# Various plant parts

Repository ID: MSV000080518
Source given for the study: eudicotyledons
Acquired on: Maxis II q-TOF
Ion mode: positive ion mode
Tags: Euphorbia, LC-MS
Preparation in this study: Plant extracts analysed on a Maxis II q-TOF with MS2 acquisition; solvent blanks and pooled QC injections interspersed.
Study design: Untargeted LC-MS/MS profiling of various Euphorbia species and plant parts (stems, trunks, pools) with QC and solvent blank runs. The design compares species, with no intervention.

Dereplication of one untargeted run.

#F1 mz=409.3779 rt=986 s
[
409.382 100 = C30H49+ precursor
407.365 25
327.303 25 = C24H39+ (C6H10 lost)
217.194 26 = C16H25+
205.195 22 = C15H25+
203.178 29 = C15H23+
191.179 51
189.162 26 = C14H21+
177.163 35 = C13H21+
149.132 29
135.117 26
123.117 25
109.102 38 = C8H13+
95.087 29 = C7H11+
]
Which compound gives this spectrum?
Ion formula C30H49+; adduct and structure open. (p = 1.00).
Ranked candidates: beta-amyrin, CC1(C)CCC2(C)CCC3(C)C(=CCC4C5(C)CCC(O)C(C)(C)C5CCC43C)C2C1 as [M+H-H2O]+, p=0.07 | Dammarenediol II, CC(C)=CCCC(C)(O)C1CCC2(C)C1CCC1C3(C)CCC(O)C(C)(C)C3CCC12C as [M+H-2H2O]+, p=0.06 | none of these, p=0.87

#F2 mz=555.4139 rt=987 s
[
555.420 48 = C39H55O2+ precursor
408.368 32
407.366 100 = C30H47+
285.256 22 = C21H33+
283.240 22 = C21H31+
189.162 43 = C14H21+
175.147 34
161.132 25
149.132 19
131.049 19 = C9H7O+
123.117 24
121.101 20
109.101 24 = C8H13+
95.087 23 = C7H11+
]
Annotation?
Ion formula C39H55O2+; adduct and structure open. Likely class: Prenol lipids. (p = 0.99)

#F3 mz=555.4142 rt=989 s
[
555.419 81 = C39H55O2+ precursor
408.368 35
407.366 100 = C30H47+
285.256 37 = C21H33+
283.240 26 = C21H31+
201.164 16 = C15H21+
189.163 45 = C14H21+
175.146 28
161.132 22
147.116 17 = C11H15+
131.049 19 = C9H7O+
123.116 18
109.102 17 = C8H13+
95.087 19 = C7H11+
]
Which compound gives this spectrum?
Ion formula C39H55O2+; adduct and structure open. Likely class: Prenol lipids. (p = 0.99)

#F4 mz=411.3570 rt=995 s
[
411.360 99 = C29H47O+ precursor
409.382 56
393.349 39 = C29H45+ (H2O lost)
203.178 80 = C15H23+
201.163 31 = C15H21+
191.178 100
189.162 48 = C14H21+
177.164 55 = C13H21+
163.146 32
149.132 36
135.116 47
121.102 51
109.102 69 = C8H13+
95.087 40 = C7H11+
]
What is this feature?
Ion formula C29H47O+; adduct and structure open. Likely class: Prenol lipids. (p = 1.00)

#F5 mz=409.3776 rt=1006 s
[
409.381 100 = C30H49+ precursor
407.364 44
219.210 24 = C16H27+
217.194 29 = C16H25+
205.194 29 = C15H25+
203.179 32 = C15H23+
191.178 57
189.163 29 = C14H21+
177.162 23 = C13H21+
163.147 26
149.132 30
123.117 24
109.102 35 = C8H13+
95.087 22 = C7H11+
]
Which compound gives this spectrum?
Ion formula C30H49+; adduct and structure open. (p = 1.00)

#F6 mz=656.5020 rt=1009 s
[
468.337 5
467.335 19 = C27H47O6+
356.214 7
355.210 33 = C19H31O6+
283.135 5
282.133 9 = C14H20NO5+
265.124 9 = C18H17O2+
264.122 16 = C14H18NO4+
244.089 5
243.085 43 = C11H15O6+
226.078 13
225.075 100 = C11H13O5+
207.064 11 = C11H11O4+
179.070 4 = C10H11O3+
]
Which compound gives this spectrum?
C37H70NO8+; most likely C37H66O8 as [M+NH4]+. No structure assigned. Likely class: Carboxylic acids and derivatives. (p = 0.94)

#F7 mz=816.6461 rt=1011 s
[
816.655 3 = C46H90NO10+ precursor
656.607 8
655.604 48
654.602 100 = C40H80NO5+
637.594 5 = C44H77O2+
636.594 14 = C40H78NO4+
618.577 2
280.263 3
]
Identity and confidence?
[M+H]+ of HexCer 40:1;O4, C46H89NO10. (p = 0.93)

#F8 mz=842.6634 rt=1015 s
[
842.668 5 = C48H92NO10+ precursor
682.623 9
681.620 46
680.618 100 = C42H82NO5+
663.611 5
662.606 12 = C42H80NO4+
280.260 3
262.252 2
]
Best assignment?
Ion formula C48H92NO10+; adduct and structure open. (p = 0.99)

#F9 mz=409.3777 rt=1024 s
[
409.381 100 = C30H49+ precursor
407.368 20
327.304 12 = C24H39+ (C6H10 lost)
217.193 11 = C16H25+
205.193 11 = C15H25+
203.178 15 = C15H23+
191.179 26
189.164 14 = C14H21+
177.163 15 = C13H21+
163.147 11
135.117 13
123.116 14
109.101 21 = C8H13+
95.086 15 = C7H11+
]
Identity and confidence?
Ion formula C30H49+; adduct and structure open. (p = 1.00).
Ranked candidates: beta-amyrin, CC1(C)CCC2(C)CCC3(C)C(=CCC4C5(C)CCC(O)C(C)(C)C5CCC43C)C2C1 as [M+H-H2O]+, p=0.07 | Dammarenediol II, CC(C)=CCCC(C)(O)C1CCC2(C)C1CCC1C3(C)CCC(O)C(C)(C)C3CCC12C as [M+H-2H2O]+, p=0.06 | none of these, p=0.87

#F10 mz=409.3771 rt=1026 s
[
409.382 100 = C30H49+ precursor
407.366 34
327.302 23 = C24H39+ (C6H10 lost)
217.193 17 = C16H25+
205.193 16 = C15H25+
191.180 37
189.162 23 = C14H21+
177.161 23
149.133 22
147.116 16 = C11H15+
137.130 17 = C10H17+
123.116 29
109.102 31 = C8H13+
95.087 30 = C7H11+
]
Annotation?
Ion formula C30H49+; adduct and structure open. (p = 1.00).
Ranked candidates: beta-amyrin, CC1(C)CCC2(C)CCC3(C)C(=CCC4C5(C)CCC(O)C(C)(C)C5CCC43C)C2C1 as [M+H-H2O]+, p=0.07 | Dammarenediol II, CC(C)=CCCC(C)(O)C1CCC2(C)C1CCC1C3(C)CCC(O)C(C)(C)C3CCC12C as [M+H-2H2O]+, p=0.06 | none of these, p=0.87

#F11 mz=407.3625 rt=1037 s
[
407.364 100 = C30H47+ precursor
325.285 16 = C24H37+ (C6H10 lost)
217.193 21 = C16H25+
203.177 27 = C15H23+
201.161 16 = C15H21+
191.177 27
189.163 36 = C14H21+
177.163 20 = C13H21+
163.147 22
149.130 24
123.117 22
109.102 28 = C8H13+
107.086 17 = C8H11+
95.087 17
]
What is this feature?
Ion formula C30H47+; adduct and structure open. Possibly formed in the source. (p = 0.95)

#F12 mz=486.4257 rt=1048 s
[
469.404 8 = C32H53O2+ (NH3 lost)
410.384 32
409.381 100 = C30H49+ (C2H7NO2 lost)
285.255 22 = C21H33+
231.210 12 = C17H27+
229.193 9 = C17H25+
205.193 12 = C15H25+
203.176 7
191.178 18
179.179 6 = C13H23+
177.163 14 = C13H21+
137.133 7 = C10H17+
123.116 8
109.101 9 = C8H13+
]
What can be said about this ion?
C32H56NO2+; most likely C32H52O2 as [M+NH4]+. No structure assigned. Likely class: Prenol lipids. (p = 0.91).
Ranked candidates for C32H52O2 [M+NH4]+: lupeol acetate, C=C(C)C1CCC2(C)CCC3(C)C(CCC4C5(C)CCC(OC(C)=O)C(C)(C)C5CCC43C)C12, p=0.18 | taraxasterol acetate, C=C1CCC2(C)CCC3(C)C(CCC4C5(C)CCC(OC(C)=O)C(C)(C)C5CCC43C)C2C1C, p=0.12 | Germanicol acetate, CC(=O)OC1CCC2(C)C(CCC3(C)C2CCC2C4=CC(C)(C)CCC4(C)CCC23C)C1(C)C, p=0.09 | none of these, p=0.61

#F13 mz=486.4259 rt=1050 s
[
486.427 8 = C32H56NO2+ precursor
469.401 12 = C32H53O2+ (NH3 lost)
410.382 35
409.381 100 = C30H49+ (C2H7NO2 lost)
285.255 19 = C21H33+
259.238 8
231.208 13 = C17H27+
229.194 9 = C17H25+
205.193 13 = C15H25+
203.178 8 = C15H23+
191.178 16
177.162 12 = C13H21+
137.133 8 = C10H17+
109.101 9 = C8H13+
]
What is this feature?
C32H56NO2+; most likely C32H52O2 as [M+NH4]+. No structure assigned. Likely class: Prenol lipids. (p = 0.92).
Ranked candidates for C32H52O2 [M+NH4]+: lupeol acetate, C=C(C)C1CCC2(C)CCC3(C)C(CCC4C5(C)CCC(OC(C)=O)C(C)(C)C5CCC43C)C12, p=0.19 | taraxasterol acetate, C=C1CCC2(C)CCC3(C)C(CCC4C5(C)CCC(OC(C)=O)C(C)(C)C5CCC43C)C2C1C, p=0.12 | Germanicol acetate, CC(=O)OC1CCC2(C)C(CCC3(C)C2CCC2C4=CC(C)(C)CCC4(C)CCC23C)C1(C)C, p=0.09 | none of these, p=0.60

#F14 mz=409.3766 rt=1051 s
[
409.381 100 = C30H49+ precursor
329.282 40
217.193 27 = C16H25+
205.193 26 = C15H25+
203.177 67 = C15H23+
191.178 74
189.164 35 = C14H21+
177.162 49 = C13H21+
149.131 33
135.116 27
123.117 40
121.101 28
109.101 47 = C8H13+
95.086 41 = C7H11+
]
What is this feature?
Ion formula C30H49+; adduct and structure open. (p = 1.00).
Ranked candidates: beta-amyrin, CC1(C)CCC2(C)CCC3(C)C(=CCC4C5(C)CCC(O)C(C)(C)C5CCC43C)C2C1 as [M+H-H2O]+, p=0.07 | Dammarenediol II, CC(C)=CCCC(C)(O)C1CCC2(C)C1CCC1C3(C)CCC(O)C(C)(C)C3CCC12C as [M+H-2H2O]+, p=0.06 | none of these, p=0.87

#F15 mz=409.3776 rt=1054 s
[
409.379 100 = C30H49+ precursor
327.300 24 = C24H39+ (C6H10 lost)
219.209 21 = C16H27+
217.191 17
205.192 20 = C15H25+
203.179 23 = C15H23+
191.178 55
189.163 28 = C14H21+
177.161 27 = C13H21+
163.148 21
149.132 19
135.117 17
123.116 21
109.101 29 = C8H13+
]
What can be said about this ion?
Ion formula C30H49+; adduct and structure open. (p = 1.00).
Ranked candidates: beta-amyrin, CC1(C)CCC2(C)CCC3(C)C(=CCC4C5(C)CCC(O)C(C)(C)C5CCC43C)C2C1 as [M+H-H2O]+, p=0.07 | Dammarenediol II, CC(C)=CCCC(C)(O)C1CCC2(C)C1CCC1C3(C)CCC(O)C(C)(C)C3CCC12C as [M+H-2H2O]+, p=0.06 | none of these, p=0.87

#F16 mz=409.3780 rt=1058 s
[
409.380 100 = C30H49+ precursor
393.348 17 = C29H45+ (CH4 lost)
383.365 40 = C28H47+ (C2H2 lost)
327.302 23 = C24H39+ (C6H10 lost)
217.192 20 = C16H25+
203.177 22 = C15H23+
191.178 33
189.162 21 = C14H21+
177.162 30 = C13H21+
163.147 17
149.131 24
123.117 22
109.101 31 = C8H13+
95.086 18 = C7H11+
]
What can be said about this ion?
Ion formula C30H49+; adduct and structure open. (p = 1.00).
Ranked candidates: beta-amyrin, CC1(C)CCC2(C)CCC3(C)C(=CCC4C5(C)CCC(O)C(C)(C)C5CCC43C)C2C1 as [M+H-H2O]+, p=0.07 | Dammarenediol II, CC(C)=CCCC(C)(O)C1CCC2(C)C1CCC1C3(C)CCC(O)C(C)(C)C3CCC12C as [M+H-2H2O]+, p=0.06 | none of these, p=0.87

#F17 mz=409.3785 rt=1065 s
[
409.381 100 = C30H49+ precursor
327.302 22 = C24H39+ (C6H10 lost)
217.193 21 = C16H25+
205.193 24 = C15H25+
203.177 26 = C15H23+
191.178 34
189.161 15 = C14H21+
177.162 28 = C13H21+
163.147 15
149.131 24
135.116 19
123.116 21
109.101 34 = C8H13+
95.087 19 = C7H11+
]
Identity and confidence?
Ion formula C30H49+; adduct and structure open. (p = 1.00)

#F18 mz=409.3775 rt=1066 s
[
409.381 100 = C30H49+ precursor
327.303 26 = C24H39+ (C6H10 lost)
285.255 16 = C21H33+
217.194 21 = C16H25+
205.196 17 = C15H25+
203.178 23 = C15H23+
191.178 36
177.162 28 = C13H21+
163.147 18
149.131 24
135.116 17
123.118 20
109.101 31 = C8H13+
95.087 22 = C7H11+
]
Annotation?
Ion formula C30H49+; adduct and structure open. (p = 1.00).
Ranked candidates: beta-amyrin, CC1(C)CCC2(C)CCC3(C)C(=CCC4C5(C)CCC(O)C(C)(C)C5CCC43C)C2C1 as [M+H-H2O]+, p=0.07 | Dammarenediol II, CC(C)=CCCC(C)(O)C1CCC2(C)C1CCC1C3(C)CCC(O)C(C)(C)C3CCC12C as [M+H-2H2O]+, p=0.06 | none of these, p=0.87

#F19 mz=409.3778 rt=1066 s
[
409.380 100 = C30H49+ precursor
327.303 27 = C24H39+ (C6H10 lost)
217.194 19 = C16H25+
205.193 22 = C15H25+
203.179 17 = C15H23+
191.178 33
189.162 16 = C14H21+
177.162 27 = C13H21+
163.147 16
149.132 22
123.117 22
121.102 15
109.101 31 = C8H13+
95.086 16 = C7H11+
]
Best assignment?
Ion formula C30H49+; adduct and structure open. (p = 1.00)

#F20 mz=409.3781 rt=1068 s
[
409.381 100 = C30H49+ precursor
327.301 26 = C24H39+ (C6H10 lost)
285.257 12 = C21H33+
205.194 15 = C15H25+
203.179 16 = C15H23+
191.178 28
189.162 18 = C14H21+
177.163 25 = C13H21+
163.148 16
149.132 18
135.117 16
123.116 24
109.102 27 = C8H13+
95.086 18 = C7H11+
]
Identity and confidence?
Ion formula C30H49+; adduct and structure open. (p = 1.00)

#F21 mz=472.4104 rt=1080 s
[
397.373 6
396.370 33
395.367 100 = C29H47+ (C2H7NO2 lost)
313.289 10 = C23H37+
217.194 7 = C16H25+
205.194 11 = C15H25+
203.179 13 = C15H23+
192.182 12
191.179 66
189.163 6 = C14H21+
177.163 14 = C13H21+
149.133 7
109.102 9 = C8H13+
95.087 6 = C7H11+
]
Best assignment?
C31H54NO2+; most likely C31H50O2 as [M+NH4]+. No structure assigned. (p = 0.98)

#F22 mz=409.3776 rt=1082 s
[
409.383 100 = C30H49+ precursor
327.304 29 = C24H39+ (C6H10 lost)
219.209 18 = C16H27+
217.193 24 = C16H25+
205.195 20 = C15H25+
203.178 24 = C15H23+
191.178 39
189.162 24 = C14H21+
177.162 30 = C13H21+
149.133 26
135.118 20
123.118 22
109.102 25 = C8H13+
95.087 31 = C7H11+
]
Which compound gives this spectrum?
Ion formula C30H49+; adduct and structure open. (p = 1.00)

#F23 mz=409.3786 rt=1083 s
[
409.383 100 = C30H49+ precursor
327.303 28 = C24H39+ (C6H10 lost)
217.195 18 = C16H25+
205.194 17 = C15H25+
203.179 22 = C15H23+
191.179 32
189.163 15 = C14H21+
177.163 24 = C13H21+
163.147 12
149.133 21
135.116 12
123.117 16
109.102 23 = C8H13+
95.087 19 = C7H11+
]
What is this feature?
Ion formula C30H49+; adduct and structure open. (p = 1.00)

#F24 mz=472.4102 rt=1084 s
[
396.370 35
395.366 100 = C29H47+ (C2H7NO2 lost)
313.287 8 = C23H37+
217.193 7 = C16H25+
205.193 9 = C15H25+
203.179 11 = C15H23+
192.181 9
191.178 64
189.163 7 = C14H21+
177.164 11 = C13H21+
149.132 7
135.116 6
109.102 10 = C8H13+
95.087 8 = C7H11+
]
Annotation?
C31H54NO2+; most likely C31H50O2 as [M+NH4]+. No structure assigned. (p = 0.98)

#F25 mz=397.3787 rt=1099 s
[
397.380 100 = C29H49+ precursor
395.364 36
338.337 14
315.305 28 = C23H39+ (C6H10 lost)
313.285 15
205.192 13
203.178 22 = C15H23+
191.177 56
189.161 23 = C14H21+
177.164 25 = C13H21+
149.130 20
121.101 14
109.102 21 = C8H13+
95.087 30 = C7H11+
]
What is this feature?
Ion formula C29H49+; adduct and structure open. (p = 0.97)

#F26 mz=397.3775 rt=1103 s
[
397.380 100 = C29H49+ precursor
395.363 16
327.300 20 = C24H39+ (C5H10 lost)
315.302 49 = C23H39+ (C6H10 lost)
207.211 12 = C15H27+
203.178 14 = C15H23+
191.177 17
189.164 19 = C14H21+
177.161 32
135.119 13
123.115 12
121.101 14
109.101 21 = C8H13+
95.087 16
]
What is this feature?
Ion formula C29H49+; adduct and structure open. (p = 0.97)

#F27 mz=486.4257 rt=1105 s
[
486.426 7 = C32H56NO2+ precursor
469.402 8 = C32H53O2+ (NH3 lost)
410.383 38
409.381 100 = C30H49+ (C2H7NO2 lost)
247.241 10 = C18H31+
229.192 8 = C17H25+
219.210 9 = C16H27+
217.192 7 = C16H25+
205.194 19 = C15H25+
203.178 15 = C15H23+
191.179 19
123.116 7
109.101 8 = C8H13+
95.086 7 = C7H11+
]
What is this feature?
Ion formula C32H56NO2+; adduct and structure open. (p = 0.99)

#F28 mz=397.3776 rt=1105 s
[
397.379 100 = C29H49+ precursor
395.361 22
327.303 15 = C24H39+ (C5H10 lost)
315.301 52 = C23H39+ (C6H10 lost)
219.210 14 = C16H27+
205.194 19 = C15H25+
203.180 14 = C15H23+
191.178 78
189.164 14 = C14H21+
177.163 46 = C13H21+
163.149 18
149.135 13
109.100 23 = C8H13+
95.087 34 = C7H11+
]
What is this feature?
Ion formula C29H49+; adduct and structure open. (p = 0.97)

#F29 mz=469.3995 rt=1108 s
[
469.401 90 = C32H53O2+ precursor
433.295 17
410.383 17
409.382 88 = C30H49+ (C2H4O2 lost)
220.212 19
219.209 96 = C16H27+
205.194 46 = C15H25+
203.179 22 = C15H23+
192.182 22
191.178 100
163.147 28
149.134 31
123.117 25
109.103 32 = C8H13+
]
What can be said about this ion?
Ion formula C32H53O2+; adduct and structure open. Likely class: Prenol lipids. (p = 1.00)

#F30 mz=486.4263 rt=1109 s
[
469.402 10 = C32H53O2+ (NH3 lost)
410.385 36
409.383 100 = C30H49+ (C2H7NO2 lost)
327.303 9 = C24H39+
219.209 12 = C16H27+
217.194 11 = C16H25+
205.194 13 = C15H25+
203.178 14 = C15H23+
191.179 20
177.163 13 = C13H21+
163.147 8
149.132 7
109.102 8 = C8H13+
95.086 7 = C7H11+
]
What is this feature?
C32H56NO2+; most likely C32H52O2 as [M+NH4]+. No structure assigned. Likely class: Prenol lipids. (p = 0.92).
Ranked candidates for C32H52O2 [M+NH4]+: lupeol acetate, C=C(C)C1CCC2(C)CCC3(C)C(CCC4C5(C)CCC(OC(C)=O)C(C)(C)C5CCC43C)C12, p=0.19 | taraxasterol acetate, C=C1CCC2(C)CCC3(C)C(CCC4C5(C)CCC(OC(C)=O)C(C)(C)C5CCC43C)C2C1C, p=0.12 | Germanicol acetate, CC(=O)OC1CCC2(C)C(CCC3(C)C2CCC2C4=CC(C)(C)CCC4(C)CCC23C)C1(C)C, p=0.09 | none of these, p=0.60

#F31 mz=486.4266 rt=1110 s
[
469.402 7 = C32H53O2+ (NH3 lost)
410.386 32
409.383 100 = C30H49+ (C2H7NO2 lost)
327.303 11 = C24H39+
285.256 7 = C21H33+
219.210 9 = C16H27+
217.194 10 = C16H25+
205.194 10 = C15H25+
203.178 9 = C15H23+
191.179 17
177.163 13 = C13H21+
163.147 6
149.132 6
109.102 8 = C8H13+
]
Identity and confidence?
C32H56NO2+; most likely C32H52O2 as [M+NH4]+. No structure assigned. Likely class: Prenol lipids. (p = 0.91).
Ranked candidates for C32H52O2 [M+NH4]+: lupeol acetate, C=C(C)C1CCC2(C)CCC3(C)C(CCC4C5(C)CCC(OC(C)=O)C(C)(C)C5CCC43C)C12, p=0.18 | taraxasterol acetate, C=C1CCC2(C)CCC3(C)C(CCC4C5(C)CCC(OC(C)=O)C(C)(C)C5CCC43C)C2C1C, p=0.12 | Germanicol acetate, CC(=O)OC1CCC2(C)C(CCC3(C)C2CCC2C4=CC(C)(C)CCC4(C)CCC23C)C1(C)C, p=0.09 | none of these, p=0.61

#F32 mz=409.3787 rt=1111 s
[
409.382 100 = C30H49+ precursor
327.302 26 = C24H39+ (C6H10 lost)
217.193 28 = C16H25+
205.193 23 = C15H25+
203.178 30 = C15H23+
191.179 43
189.162 21 = C14H21+
177.163 29 = C13H21+
163.148 18
149.132 26
135.116 21
123.117 24
109.101 35 = C8H13+
95.087 23 = C7H11+
]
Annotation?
Ion formula C30H49+; adduct and structure open. (p = 1.00)

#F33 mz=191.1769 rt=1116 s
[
191.180 100
163.171 4
163.143 3
149.129 3
148.125 4
135.116 14
132.082 3
121.101 8
110.104 4
109.102 31 = C8H13+ (C6H10 lost)
107.084 4 = C8H11+ (C6H12 lost)
97.102 7 = C7H13+ (C7H10 lost)
95.087 11 = C7H11+ (C7H12 lost)
93.071 6 = C7H9+ (C7H14 lost)
]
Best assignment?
Ion formula C14H23+; adduct and structure open. (p = 0.90)
